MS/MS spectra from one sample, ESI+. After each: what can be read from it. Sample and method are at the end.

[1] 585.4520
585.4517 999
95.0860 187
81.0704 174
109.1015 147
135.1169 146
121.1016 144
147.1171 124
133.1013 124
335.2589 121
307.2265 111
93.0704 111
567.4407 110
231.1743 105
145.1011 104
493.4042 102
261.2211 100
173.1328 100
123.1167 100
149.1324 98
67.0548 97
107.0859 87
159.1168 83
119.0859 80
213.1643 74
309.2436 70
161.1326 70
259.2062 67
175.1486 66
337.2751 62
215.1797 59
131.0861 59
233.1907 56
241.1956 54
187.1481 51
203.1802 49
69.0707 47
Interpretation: Ion formula C37H61O5+; adduct and structure open. Elutes at 384 s.
Assigned peaks: m/z 585.4517 C37H61O5+ precursor; m/z 567.4407 C37H59O4+; m/z 493.4042 C34H53O2+; m/z 337.2751 C21H37O3+; m/z 335.2589 C21H35O3+; m/z 309.2436 C19H33O3+; m/z 307.2265 C19H31O3+; m/z 261.2211 C18H29O+; m/z 259.2062 C18H27O+; m/z 241.1956 C18H25+; m/z 233.1907 C16H25O+; m/z 231.1743 C16H23O+; m/z 215.1797 C16H23+; m/z 213.1643 C16H21+; m/z 203.1802 C15H23+; m/z 187.1481 C14H19+; m/z 175.1486 C13H19+; m/z 173.1328 C13H17+; m/z 161.1326 C12H17+; m/z 159.1168 C12H15+; m/z 149.1324 C11H17+; m/z 147.1171 C11H15+; m/z 145.1011 C11H13+; m/z 135.1169 C10H15+; m/z 133.1013 C10H13+; m/z 131.0861 C10H11+; m/z 123.1167 C9H15+; m/z 121.1016 C9H13+; m/z 119.0859 C9H11+; m/z 109.1015 C8H13+; m/z 107.0859 C8H11+; m/z 95.0860 C7H11+; m/z 93.0704 C7H9+; m/z 81.0704 C6H9+; m/z 69.0707 C5H9+; m/z 67.0548 C5H7+

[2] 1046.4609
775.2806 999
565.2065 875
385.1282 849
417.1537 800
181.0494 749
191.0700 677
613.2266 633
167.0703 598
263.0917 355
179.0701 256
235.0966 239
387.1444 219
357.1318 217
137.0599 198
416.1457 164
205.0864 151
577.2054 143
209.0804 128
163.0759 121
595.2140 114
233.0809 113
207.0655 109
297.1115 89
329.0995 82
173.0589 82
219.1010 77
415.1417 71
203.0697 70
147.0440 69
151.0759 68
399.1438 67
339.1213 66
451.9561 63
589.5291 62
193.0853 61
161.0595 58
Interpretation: No annotation. Elutes at 385 s.

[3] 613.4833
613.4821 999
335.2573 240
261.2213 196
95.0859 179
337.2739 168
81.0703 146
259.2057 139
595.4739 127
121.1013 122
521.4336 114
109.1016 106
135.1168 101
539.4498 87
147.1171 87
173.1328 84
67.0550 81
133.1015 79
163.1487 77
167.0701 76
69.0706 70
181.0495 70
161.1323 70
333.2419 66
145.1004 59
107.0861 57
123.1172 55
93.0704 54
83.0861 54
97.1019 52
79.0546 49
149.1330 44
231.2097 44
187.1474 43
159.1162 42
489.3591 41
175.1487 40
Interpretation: Ion formula C39H65O5+; adduct and structure open. Elutes at 379 s.
Assigned peaks: m/z 613.4821 C39H65O5+ precursor; m/z 595.4739 C39H63O4+; m/z 521.4336 C36H57O2+; m/z 489.3591 C30H49O5+; m/z 337.2739 C21H37O3+; m/z 335.2573 C21H35O3+; m/z 333.2419 C21H33O3+; m/z 261.2213 C18H29O+; m/z 259.2057 C18H27O+; m/z 187.1474 C14H19+; m/z 181.0495 C9H9O4+; m/z 175.1487 C13H19+; m/z 173.1328 C13H17+; m/z 167.0701 C9H11O3+; m/z 163.1487 C12H19+; m/z 161.1323 C12H17+; m/z 159.1162 C12H15+; m/z 149.1330 C11H17+; m/z 147.1171 C11H15+; m/z 145.1004 C11H13+; m/z 135.1168 C10H15+; m/z 133.1015 C10H13+; m/z 123.1172 C9H15+; m/z 121.1013 C9H13+; m/z 109.1016 C8H13+; m/z 107.0861 C8H11+; m/z 97.1019 C7H13+; m/z 95.0859 C7H11+; m/z 93.0704 C7H9+; m/z 83.0861 C6H11+; m/z 81.0703 C6H9+; m/z 79.0546 C6H7+; m/z 69.0706 C5H9+; m/z 67.0550 C5H7+

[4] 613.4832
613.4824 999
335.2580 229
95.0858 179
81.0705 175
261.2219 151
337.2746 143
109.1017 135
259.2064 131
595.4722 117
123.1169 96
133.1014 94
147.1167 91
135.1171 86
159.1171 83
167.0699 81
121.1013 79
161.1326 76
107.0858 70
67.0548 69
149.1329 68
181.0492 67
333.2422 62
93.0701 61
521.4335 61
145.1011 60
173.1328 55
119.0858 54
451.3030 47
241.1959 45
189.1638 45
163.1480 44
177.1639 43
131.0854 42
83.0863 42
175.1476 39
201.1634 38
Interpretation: Ion formula C39H65O5+; adduct and structure open. Elutes at 384 s.
Assigned peaks: m/z 613.4824 C39H65O5+ precursor; m/z 595.4722 C39H63O4+; m/z 521.4335 C36H57O2+; m/z 337.2746 C21H37O3+; m/z 335.2580 C21H35O3+; m/z 333.2422 C21H33O3+; m/z 261.2219 C18H29O+; m/z 259.2064 C18H27O+; m/z 241.1959 C18H25+; m/z 201.1634 C15H21+; m/z 189.1638 C14H21+; m/z 181.0492 C9H9O4+; m/z 177.1639 C13H21+; m/z 175.1476 C13H19+; m/z 173.1328 C13H17+; m/z 167.0699 C9H11O3+; m/z 163.1480 C12H19+; m/z 161.1326 C12H17+; m/z 159.1171 C12H15+; m/z 149.1329 C11H17+; m/z 147.1167 C11H15+; m/z 145.1011 C11H13+; m/z 135.1171 C10H15+; m/z 133.1014 C10H13+; m/z 131.0854 C10H11+; m/z 123.1169 C9H15+; m/z 121.1013 C9H13+; m/z 119.0858 C9H11+; m/z 109.1017 C8H13+; m/z 107.0858 C8H11+; m/z 95.0858 C7H11+; m/z 93.0701 C7H9+; m/z 83.0863 C6H11+; m/z 81.0705 C6H9+; m/z 67.0548 C5H7+

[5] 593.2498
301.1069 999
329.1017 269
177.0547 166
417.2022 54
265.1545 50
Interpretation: Likely formula C32H36N2O9 ([M+H]+, ion C32H37N2O9+). Class: Stilbenes. Elutes at 384 s.
Assigned peaks: m/z 417.2022 C22H29N2O6+; m/z 329.1017 C18H17O6+; m/z 301.1069 C17H17O5+; m/z 265.1545 C14H21N2O3+; m/z 177.0547 C10H9O3+
Structure candidates for C32H36N2O9 [M+H]+, most likely first: 0.20 COc1cc(C=CC(=O)NCCCCNC(=O)C(=Cc2ccc(O)c(OC)c2)c2cc(OC)c(O)c(OC)c2)ccc1O (in silico); 0.80 something else

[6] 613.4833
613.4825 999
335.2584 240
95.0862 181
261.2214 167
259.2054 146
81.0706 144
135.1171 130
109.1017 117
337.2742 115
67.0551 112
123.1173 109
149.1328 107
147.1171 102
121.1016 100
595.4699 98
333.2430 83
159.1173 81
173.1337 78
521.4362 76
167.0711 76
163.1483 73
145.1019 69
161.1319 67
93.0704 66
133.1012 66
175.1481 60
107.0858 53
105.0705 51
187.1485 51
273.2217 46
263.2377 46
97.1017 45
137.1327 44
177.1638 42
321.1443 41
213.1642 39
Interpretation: Ion formula C39H65O5+; adduct and structure open. Class: Glycerolipids. Elutes at 380 s.
Assigned peaks: m/z 613.4825 C39H65O5+ precursor; m/z 595.4699 C39H63O4+; m/z 521.4362 C36H57O2+; m/z 337.2742 C21H37O3+; m/z 335.2584 C21H35O3+; m/z 333.2430 C21H33O3+; m/z 273.2217 C19H29O+; m/z 263.2377 C18H31O+; m/z 261.2214 C18H29O+; m/z 259.2054 C18H27O+; m/z 213.1642 C16H21+; m/z 187.1485 C14H19+; m/z 177.1638 C13H21+; m/z 175.1481 C13H19+; m/z 173.1337 C13H17+; m/z 167.0711 C9H11O3+; m/z 163.1483 C12H19+; m/z 161.1319 C12H17+; m/z 159.1173 C12H15+; m/z 149.1328 C11H17+; m/z 147.1171 C11H15+; m/z 145.1019 C11H13+; m/z 137.1327 C10H17+; m/z 135.1171 C10H15+; m/z 133.1012 C10H13+; m/z 123.1173 C9H15+; m/z 121.1016 C9H13+; m/z 109.1017 C8H13+; m/z 107.0858 C8H11+; m/z 105.0705 C8H9+; m/z 97.1017 C7H13+; m/z 95.0862 C7H11+; m/z 93.0704 C7H9+; m/z 81.0706 C6H9+; m/z 67.0551 C5H7+

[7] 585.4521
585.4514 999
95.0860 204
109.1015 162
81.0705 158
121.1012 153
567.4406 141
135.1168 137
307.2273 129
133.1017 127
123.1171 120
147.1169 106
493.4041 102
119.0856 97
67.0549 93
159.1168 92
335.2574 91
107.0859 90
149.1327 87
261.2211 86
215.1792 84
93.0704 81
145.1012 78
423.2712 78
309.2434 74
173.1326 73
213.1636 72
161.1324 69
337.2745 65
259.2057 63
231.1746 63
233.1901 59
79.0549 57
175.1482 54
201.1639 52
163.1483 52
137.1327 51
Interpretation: Ion formula C37H61O5+; adduct and structure open. Elutes at 383 s.
Assigned peaks: m/z 585.4514 C37H61O5+ precursor; m/z 567.4406 C37H59O4+; m/z 493.4041 C34H53O2+; m/z 337.2745 C21H37O3+; m/z 335.2574 C21H35O3+; m/z 309.2434 C19H33O3+; m/z 307.2273 C19H31O3+; m/z 261.2211 C18H29O+; m/z 259.2057 C18H27O+; m/z 233.1901 C16H25O+; m/z 231.1746 C16H23O+; m/z 215.1792 C16H23+; m/z 213.1636 C16H21+; m/z 201.1639 C15H21+; m/z 175.1482 C13H19+; m/z 173.1326 C13H17+; m/z 163.1483 C12H19+; m/z 161.1324 C12H17+; m/z 159.1168 C12H15+; m/z 149.1327 C11H17+; m/z 147.1169 C11H15+; m/z 145.1012 C11H13+; m/z 137.1327 C10H17+; m/z 135.1168 C10H15+; m/z 133.1017 C10H13+; m/z 123.1171 C9H15+; m/z 121.1012 C9H13+; m/z 119.0856 C9H11+; m/z 109.1015 C8H13+; m/z 107.0859 C8H11+; m/z 95.0860 C7H11+; m/z 93.0704 C7H9+; m/z 81.0705 C6H9+; m/z 79.0549 C6H7+; m/z 67.0549 C5H7+

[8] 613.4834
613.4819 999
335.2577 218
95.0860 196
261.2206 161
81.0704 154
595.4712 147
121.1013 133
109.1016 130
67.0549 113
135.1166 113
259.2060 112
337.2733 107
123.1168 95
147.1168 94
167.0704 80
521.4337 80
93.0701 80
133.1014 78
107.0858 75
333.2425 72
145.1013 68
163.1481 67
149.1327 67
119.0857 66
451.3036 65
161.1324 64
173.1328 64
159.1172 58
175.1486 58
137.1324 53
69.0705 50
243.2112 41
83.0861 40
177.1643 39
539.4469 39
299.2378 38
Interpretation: Ion formula C39H65O5+; adduct and structure open. Class: Glycerolipids. Elutes at 383 s.
Assigned peaks: m/z 613.4819 C39H65O5+ precursor; m/z 595.4712 C39H63O4+; m/z 539.4469 C36H59O3+; m/z 521.4337 C36H57O2+; m/z 337.2733 C21H37O3+; m/z 335.2577 C21H35O3+; m/z 333.2425 C21H33O3+; m/z 299.2378 C21H31O+; m/z 261.2206 C18H29O+; m/z 259.2060 C18H27O+; m/z 243.2112 C18H27+; m/z 177.1643 C13H21+; m/z 175.1486 C13H19+; m/z 173.1328 C13H17+; m/z 167.0704 C9H11O3+; m/z 163.1481 C12H19+; m/z 161.1324 C12H17+; m/z 159.1172 C12H15+; m/z 149.1327 C11H17+; m/z 147.1168 C11H15+; m/z 145.1013 C11H13+; m/z 137.1324 C10H17+; m/z 135.1166 C10H15+; m/z 133.1014 C10H13+; m/z 123.1168 C9H15+; m/z 121.1013 C9H13+; m/z 119.0857 C9H11+; m/z 109.1016 C8H13+; m/z 107.0858 C8H11+; m/z 95.0860 C7H11+; m/z 93.0701 C7H9+; m/z 83.0861 C6H11+; m/z 81.0704 C6H9+; m/z 69.0705 C5H9+; m/z 67.0549 C5H7+

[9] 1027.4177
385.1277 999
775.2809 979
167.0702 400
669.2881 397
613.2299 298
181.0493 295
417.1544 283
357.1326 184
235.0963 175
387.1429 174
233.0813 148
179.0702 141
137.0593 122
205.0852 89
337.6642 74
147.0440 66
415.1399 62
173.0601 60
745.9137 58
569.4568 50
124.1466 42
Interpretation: Not annotated. Elutes at 383 s.

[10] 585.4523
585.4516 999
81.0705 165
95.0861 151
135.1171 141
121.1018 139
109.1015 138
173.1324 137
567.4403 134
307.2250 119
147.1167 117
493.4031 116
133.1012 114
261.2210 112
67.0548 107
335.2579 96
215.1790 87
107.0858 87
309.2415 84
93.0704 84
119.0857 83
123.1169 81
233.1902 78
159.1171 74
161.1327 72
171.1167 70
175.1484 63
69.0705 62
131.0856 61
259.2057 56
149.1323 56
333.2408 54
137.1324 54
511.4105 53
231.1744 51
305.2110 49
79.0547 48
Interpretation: Ion formula C37H61O5+; adduct and structure open. Elutes at 375 s.
Assigned peaks: m/z 585.4516 C37H61O5+ precursor; m/z 567.4403 C37H59O4+; m/z 493.4031 C34H53O2+; m/z 335.2579 C21H35O3+; m/z 309.2415 C19H33O3+; m/z 305.2110 C19H29O3+; m/z 261.2210 C18H29O+; m/z 259.2057 C18H27O+; m/z 233.1902 C16H25O+; m/z 231.1744 C16H23O+; m/z 215.1790 C16H23+; m/z 175.1484 C13H19+; m/z 173.1324 C13H17+; m/z 171.1167 C13H15+; m/z 161.1327 C12H17+; m/z 159.1171 C12H15+; m/z 149.1323 C11H17+; m/z 147.1167 C11H15+; m/z 137.1324 C10H17+; m/z 135.1171 C10H15+; m/z 133.1012 C10H13+; m/z 131.0856 C10H11+; m/z 123.1169 C9H15+; m/z 121.1018 C9H13+; m/z 119.0857 C9H11+; m/z 109.1015 C8H13+; m/z 107.0858 C8H11+; m/z 95.0861 C7H11+; m/z 93.0704 C7H9+; m/z 81.0705 C6H9+; m/z 79.0547 C6H7+; m/z 69.0705 C5H9+; m/z 67.0548 C5H7+

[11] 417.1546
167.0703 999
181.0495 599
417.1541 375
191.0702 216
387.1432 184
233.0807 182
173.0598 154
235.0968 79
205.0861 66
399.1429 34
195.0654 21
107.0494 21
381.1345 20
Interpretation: Ion formula C22H25O8+; adduct and structure open. Class: Furanoid lignans. Elutes at 384 s.
Assigned peaks: m/z 417.1541 C22H25O8+ precursor; m/z 387.1432 C21H23O7+; m/z 235.0968 C13H15O4+; m/z 233.0807 C13H13O4+; m/z 205.0861 C12H13O3+; m/z 191.0702 C11H11O3+; m/z 181.0495 C9H9O4+; m/z 173.0598 C11H9O2+; m/z 167.0703 C9H11O3+

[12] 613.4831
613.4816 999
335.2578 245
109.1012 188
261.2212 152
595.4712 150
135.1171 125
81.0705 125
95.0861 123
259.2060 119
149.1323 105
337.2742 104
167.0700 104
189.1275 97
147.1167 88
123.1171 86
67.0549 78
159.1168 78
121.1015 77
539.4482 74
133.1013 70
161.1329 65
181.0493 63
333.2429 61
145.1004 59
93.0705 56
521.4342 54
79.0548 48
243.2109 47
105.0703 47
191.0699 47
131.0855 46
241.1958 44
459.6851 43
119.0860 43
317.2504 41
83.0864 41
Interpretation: Likely formula C39H64O5 ([M+H]+, ion C39H65O5+). Elutes at 376 s.
Assigned peaks: m/z 613.4816 C39H65O5+ precursor; m/z 595.4712 C39H63O4+; m/z 539.4482 C36H59O3+; m/z 521.4342 C36H57O2+; m/z 337.2742 C21H37O3+; m/z 335.2578 C21H35O3+; m/z 333.2429 C21H33O3+; m/z 261.2212 C18H29O+; m/z 259.2060 C18H27O+; m/z 243.2109 C18H27+; m/z 241.1958 C18H25+; m/z 191.0699 C11H11O3+; m/z 189.1275 C13H17O+; m/z 181.0493 C9H9O4+; m/z 167.0700 C9H11O3+; m/z 161.1329 C12H17+; m/z 159.1168 C12H15+; m/z 149.1323 C11H17+; m/z 147.1167 C11H15+; m/z 145.1004 C11H13+; m/z 135.1171 C10H15+; m/z 133.1013 C10H13+; m/z 131.0855 C10H11+; m/z 123.1171 C9H15+; m/z 121.1015 C9H13+; m/z 119.0860 C9H11+; m/z 109.1012 C8H13+; m/z 105.0703 C8H9+; m/z 95.0861 C7H11+; m/z 93.0705 C7H9+; m/z 83.0864 C6H11+; m/z 81.0705 C6H9+; m/z 79.0548 C6H7+; m/z 67.0549 C5H7+

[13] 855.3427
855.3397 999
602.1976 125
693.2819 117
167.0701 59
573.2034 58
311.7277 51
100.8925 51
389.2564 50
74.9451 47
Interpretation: No confident match or formula. Elutes at 378 s.

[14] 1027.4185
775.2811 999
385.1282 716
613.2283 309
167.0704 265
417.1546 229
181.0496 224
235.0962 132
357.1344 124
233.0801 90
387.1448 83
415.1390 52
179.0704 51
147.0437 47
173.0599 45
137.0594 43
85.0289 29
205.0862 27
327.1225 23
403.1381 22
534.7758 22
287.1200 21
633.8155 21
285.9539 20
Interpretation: No annotation. Elutes at 379 s.

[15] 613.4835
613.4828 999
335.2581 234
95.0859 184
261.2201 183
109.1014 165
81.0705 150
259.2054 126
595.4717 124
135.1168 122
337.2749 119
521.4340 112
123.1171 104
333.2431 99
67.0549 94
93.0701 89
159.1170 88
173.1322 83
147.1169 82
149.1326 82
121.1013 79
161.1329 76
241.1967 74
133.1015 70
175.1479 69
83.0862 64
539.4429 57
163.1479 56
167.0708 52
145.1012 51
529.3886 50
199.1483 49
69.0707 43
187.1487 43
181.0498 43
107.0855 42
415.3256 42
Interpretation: Likely formula C39H64O5 ([M+H]+, ion C39H65O5+). Class: Glycerolipids. Elutes at 381 s.
Assigned peaks: m/z 613.4828 C39H65O5+ precursor; m/z 595.4717 C39H63O4+; m/z 529.3886 C33H53O5+; m/z 521.4340 C36H57O2+; m/z 337.2749 C21H37O3+; m/z 335.2581 C21H35O3+; m/z 333.2431 C21H33O3+; m/z 259.2054 C18H27O+; m/z 199.1483 C15H19+; m/z 187.1487 C14H19+; m/z 181.0498 C9H9O4+; m/z 175.1479 C13H19+; m/z 173.1322 C13H17+; m/z 167.0708 C9H11O3+; m/z 163.1479 C12H19+; m/z 161.1329 C12H17+; m/z 159.1170 C12H15+; m/z 149.1326 C11H17+; m/z 147.1169 C11H15+; m/z 145.1012 C11H13+; m/z 135.1168 C10H15+; m/z 133.1015 C10H13+; m/z 123.1171 C9H15+; m/z 121.1013 C9H13+; m/z 109.1014 C8H13+; m/z 107.0855 C8H11+; m/z 95.0859 C7H11+; m/z 93.0701 C7H9+; m/z 83.0862 C6H11+; m/z 81.0705 C6H9+; m/z 69.0707 C5H9+; m/z 67.0549 C5H7+

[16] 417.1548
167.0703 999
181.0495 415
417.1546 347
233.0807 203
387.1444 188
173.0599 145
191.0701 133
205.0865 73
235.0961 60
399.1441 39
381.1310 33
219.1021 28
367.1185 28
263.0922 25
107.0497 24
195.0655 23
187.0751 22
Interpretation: Ion formula C22H25O8+; adduct and structure open. Elutes at 381 s.
Assigned peaks: m/z 417.1546 C22H25O8+ precursor; m/z 387.1444 C21H23O7+; m/z 235.0961 C13H15O4+; m/z 233.0807 C13H13O4+; m/z 205.0865 C12H13O3+; m/z 191.0701 C11H11O3+; m/z 181.0495 C9H9O4+; m/z 173.0599 C11H9O2+; m/z 167.0703 C9H11O3+

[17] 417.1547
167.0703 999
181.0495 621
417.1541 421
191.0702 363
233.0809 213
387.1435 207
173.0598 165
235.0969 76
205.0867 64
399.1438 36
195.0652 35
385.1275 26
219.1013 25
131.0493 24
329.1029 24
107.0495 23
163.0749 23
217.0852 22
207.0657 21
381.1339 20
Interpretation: Ion formula C22H25O8+; adduct and structure open. Class: Furanoid lignans. Elutes at 378 s.
Assigned peaks: m/z 417.1541 C22H25O8+ precursor; m/z 387.1435 C21H23O7+; m/z 235.0969 C13H15O4+; m/z 233.0809 C13H13O4+; m/z 205.0867 C12H13O3+; m/z 191.0702 C11H11O3+; m/z 181.0495 C9H9O4+; m/z 173.0598 C11H9O2+; m/z 167.0703 C9H11O3+

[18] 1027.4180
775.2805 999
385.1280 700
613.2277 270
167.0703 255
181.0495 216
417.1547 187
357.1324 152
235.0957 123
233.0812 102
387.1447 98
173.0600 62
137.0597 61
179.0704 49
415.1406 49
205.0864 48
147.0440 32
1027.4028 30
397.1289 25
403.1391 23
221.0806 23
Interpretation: Not annotated. Elutes at 378 s.

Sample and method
Organism: Nandina domestica
MS platform: Orbitrap Fusion
Sample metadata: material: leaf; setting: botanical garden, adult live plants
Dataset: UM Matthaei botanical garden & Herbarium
Keywords: Plant peptides
MassIVE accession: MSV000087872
